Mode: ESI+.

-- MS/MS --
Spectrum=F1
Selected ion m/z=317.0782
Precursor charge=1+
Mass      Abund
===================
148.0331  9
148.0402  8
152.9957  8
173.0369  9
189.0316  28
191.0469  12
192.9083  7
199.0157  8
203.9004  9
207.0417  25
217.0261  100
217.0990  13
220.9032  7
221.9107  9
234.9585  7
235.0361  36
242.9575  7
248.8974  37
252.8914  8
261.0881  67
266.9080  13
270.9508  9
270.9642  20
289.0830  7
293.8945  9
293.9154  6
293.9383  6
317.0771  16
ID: No annotation. RT = 32 s

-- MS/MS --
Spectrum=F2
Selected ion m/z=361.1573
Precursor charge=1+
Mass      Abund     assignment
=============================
126.0533  1         C6H8NO2+
129.1007  2         C6H13N2O+
142.0845  6         C7H12NO2+
184.0819  2         C8H12N2O3+•
187.1053  6         C8H15N2O3+
213.0841  2         C9H13N2O4+
233.0893  1         C12H13N2O3+
237.0842  1
244.1025  4         C10H16N2O5+•
245.0867  1
251.0998  1         C12H15N2O4+
254.1467  1
255.0946  1         C11H15N2O5+
268.1018  4         C12H16N2O5+•
269.1099  19        C12H17N2O5+ loss of C3H8O3
279.0694  2
286.1126  1
287.1208  2         C12H19N2O6+ loss of C3H6O2
293.1101  1         C14H17N2O5+ loss of CH8O3
296.0965  5         C13H16N2O6+•
297.1051  2         C13H17N2O6+ loss of C2H8O2
315.1145  3         C13H19N2O7+ loss of C2H6O
328.1223  10        C14H20N2O7+•
331.1459  2         C14H23N2O7+ loss of CH2O
343.1474  1
344.1779  2
346.1334  6         C14H22N2O8+•
361.1569  100       precursor
ID: Likely formula C15H24N2O8 ([M+H]+, ion C15H25N2O8+). RT = 53 s

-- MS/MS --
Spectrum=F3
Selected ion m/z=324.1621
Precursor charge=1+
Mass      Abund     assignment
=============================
121.0270  3         C7H5O2+
124.0854  3
126.0533  4         C6H8NO2+
127.0372  3         C6H7O3+
128.0691  6         C6H10NO2+
130.0847  31        C6H12NO2+
139.0371  4         C7H7O3+
142.0845  5         C7H12NO2+
144.1002  7         C7H14NO2+
146.0794  45        C6H12NO3+
148.0951  3         C6H14NO3+
160.0949  26        C7H14NO3+
172.0945  4         C8H14NO3+
178.1052  5         C7H16NO4+
181.0473  3
204.1202  7         C9H18NO4+
224.0889  4         C11H14NO4+
238.1046  3         C12H16NO4+ loss of CH10O4
242.0992  4         C11H16NO5+ loss of C2H10O3
256.1151  5         C12H18NO5+ loss of CH8O3
260.1097  3         C11H18NO6+ loss of C2H8O2
274.1251  14        C12H20NO6+ loss of CH6O2
288.1044  4
288.1407  13        C13H22NO6+ loss of 2 H2O
292.1355  42        C12H22NO7+ loss of CH4O
306.1510  64        C13H24NO7+ loss of H2O
307.1198  3
324.1614  100       precursor
ID: Composition C13H26NO8+; not identified further. RT = 55 s

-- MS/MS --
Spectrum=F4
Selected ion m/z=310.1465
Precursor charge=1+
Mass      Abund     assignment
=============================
127.0373  2         C6H7O3+
130.0847  20        C6H12NO2+
136.0740  3         C8H10NO+
138.0531  2         C7H8NO2+
139.0372  2         C7H7O3+
144.0638  9         C6H10NO3+
146.0795  7         C6H12NO3+
148.0276  2
148.0343  3
148.0414  2
148.0951  19        C6H14NO3+
158.0792  47        C7H12NO3+
164.0686  2         C9H10NO2+
172.0947  2         C8H14NO3+
182.0786  2         C9H12NO3+
190.1050  3         C8H16NO4+
198.0736  2         C9H12NO4+
218.0996  33        C9H16NO5+ loss of C3H8O3
242.0994  6         C11H16NO5+ loss of CH8O3
256.1148  3         C12H18NO5+ loss of 3 H2O
260.1097  9         C11H18NO6+ loss of CH6O2
274.1255  10        C12H20NO6+ loss of 2 H2O
278.1203  19        C11H20NO7+ loss of CH4O
292.1356  42        C12H22NO7+ loss of H2O
292.1531  12
310.1454  100       precursor
ID: Composition C12H24NO8+; not identified further. RT = 42 s

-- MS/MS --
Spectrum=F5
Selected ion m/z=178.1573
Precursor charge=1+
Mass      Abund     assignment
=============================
120.0794  3         C8H10N+ loss of C4H10
133.0996  19        C10H13+ loss of C2H7N
134.0949  2         C9H12N+ loss of C3H8
136.1105  2         C9H14N+ loss of C3H6
148.1102  1         C10H14N+ loss of C2H6
162.1257  16        C11H16N+ loss of CH4
176.1413  9
178.1568  100       precursor
ID: Likely formula C12H19N ([M+H]+, ion C12H20N+). RT = 29 s.
Ranked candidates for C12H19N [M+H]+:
  0.31 2,6-Diisopropylaniline, CC(C)c1cccc(C(C)C)c1N
  0.69 none of these

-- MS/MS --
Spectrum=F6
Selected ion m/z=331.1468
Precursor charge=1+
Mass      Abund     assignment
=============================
148.0309  1
148.0378  2         C8H6NO2+
148.0442  1
168.0632  1         C8H10NO3+
196.0815  1
197.0895  1         C9H13N2O3+
209.0894  3         C10H13N2O3+
221.0892  1         C11H13N2O3+
225.0838  2         C10H13N2O4+
235.1048  1         C12H15N2O3+ loss of C2H8O4
255.0942  1         C11H15N2O5+ loss of C3H8O2
256.1022  17        C11H16N2O5+•
257.1100  13        C11H17N2O5+ loss of C3H6O2
284.0963  2
285.1049  7         C12H17N2O6+ loss of C2H6O
286.1126  1
295.1259  2         C14H19N2O5+ loss of 2 H2O
316.1226  24        C13H20N2O7+•
331.1461  100       precursor
ID: Likely formula C14H22N2O7 ([M+H]+, ion C14H23N2O7+). RT = 71 s

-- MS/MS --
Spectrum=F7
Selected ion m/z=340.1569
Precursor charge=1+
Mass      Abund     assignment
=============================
125.0582  5         C7H9O2+
126.0534  10        C6H8NO2+
127.0372  5         C6H7O3+
128.0690  5         C6H10NO2+
142.0844  4         C7H12NO2+
144.0637  12        C6H10NO3+
146.0794  34        C6H12NO3+
160.0949  10        C7H14NO3+
162.0741  100       C6H12NO4+
176.0895  8         C7H14NO4+
184.0584  10        C8H10NO4+
194.1001  8         C7H16NO5+
212.0526  16
254.0993  5         C12H16NO5+ loss of CH10O4
272.1099  7         C12H18NO6+ loss of CH8O3
290.1200  23        C12H20NO7+ loss of CH6O2
296.0681  6
304.1361  8         C13H22NO7+ loss of 2 H2O
308.1302  59        C12H22NO8+ loss of CH4O
322.0478  5
322.1460  38        C13H24NO8+ loss of H2O
340.1564  65        precursor
ID: Composition C13H26NO9+; not identified further. Likely class: Organooxygen compounds. RT = 57 s

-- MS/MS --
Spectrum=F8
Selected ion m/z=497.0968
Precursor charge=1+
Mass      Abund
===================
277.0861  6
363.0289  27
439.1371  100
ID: Unknown. RT = 40 s

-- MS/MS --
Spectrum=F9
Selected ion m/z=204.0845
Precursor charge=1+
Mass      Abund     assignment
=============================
126.0535  35        C6H8NO2+ loss of C2H6O3
138.0533  100       C7H8NO2+ loss of CH6O3
144.0638  35        C6H10NO3+ loss of C2H4O2
168.0635  10        C8H10NO3+ loss of 2 H2O
171.0243  5
181.0085  13
186.0738  7         C8H12NO4+ loss of H2O
204.0848  5         precursor
ID: Composition C8H14NO5+; not identified further. May be an in-source fragment. RT = 57 s

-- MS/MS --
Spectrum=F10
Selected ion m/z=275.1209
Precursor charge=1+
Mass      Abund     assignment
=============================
140.0690  1         C7H10NO2+
152.0562  1
165.0640  1         C8H9N2O2+
167.0795  4         C8H11N2O2+
168.0637  1         C8H10NO3+
169.0587  1         C7H9N2O3+
184.0582  1         C8H10NO4+ loss of C3H9NO2
198.0735  1         C9H12NO4+ loss of C2H7NO2
200.0766  11        C8H12N2O4+•
201.0843  2         C8H13N2O4+ loss of C3H6O2
211.0687  2         C9H11N2O4+ loss of C2H8O2
212.0525  1         C9H10NO5+ loss of C2H9NO
212.0766  2
213.0844  3         C9H13N2O4+ loss of C2H6O2
215.0999  1         C9H15N2O4+ loss of C2H4O2
227.0998  3         C10H15N2O4+ loss of CH4O2
228.0712  2         C9H12N2O5+•
229.0790  4         C9H13N2O5+ loss of C2H6O
239.0995  2         C11H15N2O4+ loss of 2 H2O
257.1100  1         C11H17N2O5+ loss of H2O
260.0970  18        C10H16N2O6+•
275.1204  100       precursor
ID: Likely formula C11H18N2O6 ([M+H]+, ion C11H19N2O6+). RT = 54 s

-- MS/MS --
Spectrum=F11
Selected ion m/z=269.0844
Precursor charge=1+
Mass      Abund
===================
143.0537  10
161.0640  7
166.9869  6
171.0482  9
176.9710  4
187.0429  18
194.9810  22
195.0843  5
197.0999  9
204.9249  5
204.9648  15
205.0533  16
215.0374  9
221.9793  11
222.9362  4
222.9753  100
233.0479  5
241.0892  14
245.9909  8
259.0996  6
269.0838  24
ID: Unassigned. RT = 33 s

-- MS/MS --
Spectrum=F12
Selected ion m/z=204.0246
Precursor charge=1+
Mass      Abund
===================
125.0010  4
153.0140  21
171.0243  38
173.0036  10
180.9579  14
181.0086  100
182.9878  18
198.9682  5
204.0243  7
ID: Unknown. RT = 32 s

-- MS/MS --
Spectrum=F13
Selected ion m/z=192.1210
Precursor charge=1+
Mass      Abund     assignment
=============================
124.0739  5         C7H10NO+ loss of CH8O3
128.0178  19
128.0690  7         C6H10NO2+ loss of C2H8O2
132.0640  12        C5H10NO3+ loss of C3H8O
142.0845  18        C7H12NO2+ loss of CH6O2
143.0686  12        C7H11O3+ loss of CH7NO
145.9224  4
150.9491  5
160.0585  6
160.0948  100       C7H14NO3+ loss of CH4O
174.0743  5
174.1103  10        C8H16NO3+ loss of H2O
192.1206  94        precursor
ID: Composition C8H18NO4+; not identified further. RT = 57 s

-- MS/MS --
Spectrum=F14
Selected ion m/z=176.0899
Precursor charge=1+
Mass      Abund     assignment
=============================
144.0638  100       C6H10NO3+ loss of CH4O
158.0792  20        C7H12NO3+ loss of H2O
159.0632  24        C7H11O4+ loss of NH3
176.0896  25        precursor
ID: Likely formula C7H13NO4 ([M+H]+, ion C7H14NO4+). RT = 63 s.
Ranked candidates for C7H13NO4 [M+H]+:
  0.11 dimethyl 2-aminopentanedioate, COC(=O)CCC(N)C(=O)OC
  0.89 none of these

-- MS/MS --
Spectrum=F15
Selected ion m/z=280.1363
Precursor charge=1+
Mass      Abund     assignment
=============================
124.0740  7         C7H10NO+
126.0535  29        C6H8NO2+
127.0373  7         C6H7O3+
128.0690  8         C6H10NO2+
144.0639  20        C6H10NO3+
146.0796  10        C6H12NO3+
148.0272  7
148.0336  11
148.0407  7
149.0216  23        C8H5O3+
150.0250  21
152.0688  16        C8H10NO2+
160.0947  9         C7H14NO3+
166.0842  8         C9H12NO2+
168.0636  14        C8H10NO3+
170.0793  19        C8H12NO3+
182.0790  12        C9H12NO3+ loss of C2H10O4
184.0945  8         C9H14NO3+ loss of C2H8O4
191.0546  8
194.0785  8         C10H12NO3+ loss of CH10O4
212.0889  27        C10H14NO4+ loss of CH8O3
226.1048  7         C11H16NO4+ loss of 3 H2O
230.0994  63        C10H16NO5+ loss of CH6O2
244.1151  18        C11H18NO5+ loss of 2 H2O
248.1098  100       C10H18NO6+ loss of CH4O
257.0569  7
262.1258  57        C11H20NO6+ loss of H2O
280.1355  76        precursor
ID: Likely formula C11H21NO7 ([M+H]+, ion C11H22NO7+). RT = 57 s

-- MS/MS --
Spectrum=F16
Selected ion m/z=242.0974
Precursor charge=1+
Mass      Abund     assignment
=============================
129.1004  1
132.9565  1
139.0372  1         C7H7O3+
144.9564  5
145.9582  1
146.9720  3
162.9673  3
163.9693  2
164.0685  1         C9H10NO2+ loss of H7NaO3
164.9824  1
168.0995  1         C9H14NO2+ loss of H3NaO3
176.9819  1
182.0424  2
182.0790  2         C9H12NO3+ loss of H5NaO2
182.0889  1
191.0468  1
196.0945  1
197.1260  2
198.1578  2
200.9828  4
201.0708  18        C7H14NaO5+ loss of C2H3N
210.0368  1
210.0718  2         C8H13NNaO4+ loss of CH4O
218.9918  1
224.0883  2
224.1094  1
224.1253  2
242.0970  100       precursor
ID: Likely formula C9H17NO5 ([M+Na]+, ion C9H17NNaO5+). This ion alone may not settle the call. RT = 64 s

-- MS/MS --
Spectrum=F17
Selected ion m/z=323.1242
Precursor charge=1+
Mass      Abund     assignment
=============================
144.0638  7         C6H10NO3+
163.0404  26        C6H11O3S+
180.0667  100       C6H14NO3S+
182.0789  13        C9H12NO3+
242.0993  7         C11H16NO5+ loss of CH7NOS
259.1257  14        C11H19N2O5+ loss of CH4OS
323.1228  13        precursor
ID: Likely formula C12H22N2O6S ([M+H]+, ion C12H23N2O6S+). RT = 61 s

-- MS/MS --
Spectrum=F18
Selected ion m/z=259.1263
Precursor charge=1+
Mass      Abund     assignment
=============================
151.0851  2         C8H11N2O+
163.0849  1         C9H11N2O+ loss of C2H8O4
170.0794  1         C8H12NO3+ loss of C3H7NO2
183.0747  1         C8H11N2O3+ loss of C3H8O2
184.0823  23        C8H12N2O3+•
185.0899  5         C8H13N2O3+ loss of C3H6O2
199.1056  1         C9H15N2O3+ loss of C2H4O2
208.0821  2
211.1056  1         C10H15N2O3+ loss of CH4O2
212.0770  4         C9H12N2O4+•
213.0847  11        C9H13N2O4+ loss of C2H6O
214.0925  1
223.1054  5         C11H15N2O3+ loss of 2 H2O
241.1158  1         C11H17N2O4+ loss of H2O
244.1027  29        C10H16N2O5+•
259.1259  100       precursor
ID: Likely formula C11H18N2O5 ([M+H]+, ion C11H19N2O5+). RT = 53 s.
Ranked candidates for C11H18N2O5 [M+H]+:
  0.29 aplysiapalythine C, CN=C1CC(O)(CO)CC(NCC(=O)O)=C1OC
  0.06 COC1=C(NC=C(O)CO)CC(O)(CO)CC1=N (in silico)
  0.65 none of these

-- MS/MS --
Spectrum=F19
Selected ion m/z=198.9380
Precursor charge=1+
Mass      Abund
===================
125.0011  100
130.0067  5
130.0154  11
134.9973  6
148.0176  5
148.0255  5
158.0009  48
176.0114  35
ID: No annotation. RT = 35 s

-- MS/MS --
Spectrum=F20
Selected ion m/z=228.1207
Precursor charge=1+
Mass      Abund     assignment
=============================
122.0950  50        C8H12N+
123.0790  5         C8H11O+
126.0534  18        C6H8NO2+
136.0739  5         C8H10NO+ loss of C3H8O3
150.0896  20        C9H12NO+ loss of C2H6O3
163.9383  18
163.9631  5
168.0634  4         C8H10NO3+ loss of C3H8O
168.0998  87        C9H14NO2+ loss of C2H4O2
177.0048  4
181.9486  14
182.1150  8         C10H16NO2+ loss of CH2O2
186.9537  4
186.9888  4
196.0942  4         C10H14NO3+ loss of CH4O
204.9658  4
205.0533  4
210.1102  9         C11H16NO3+ loss of H2O
210.1461  5
228.1203  100       precursor
ID: Likely formula C11H17NO4 ([M+H]+, ion C11H18NO4+). RT = 69 s

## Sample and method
Mass spectrometer: Orbitrap Fusion
Preparation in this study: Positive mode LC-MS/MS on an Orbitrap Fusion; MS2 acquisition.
Study design: Interlaboratory comparison of LC-MS profiling of marine dissolved organic matter and algal extracts. Samples include algal extract alone, a marine DOM matrix, and mixtures of algal extract with the matrix at different proportions.
Method: positive mode, MS2, Orbitrap Fusion
Title: DOM Interlab-LCMS 2021 - lab20
Accession: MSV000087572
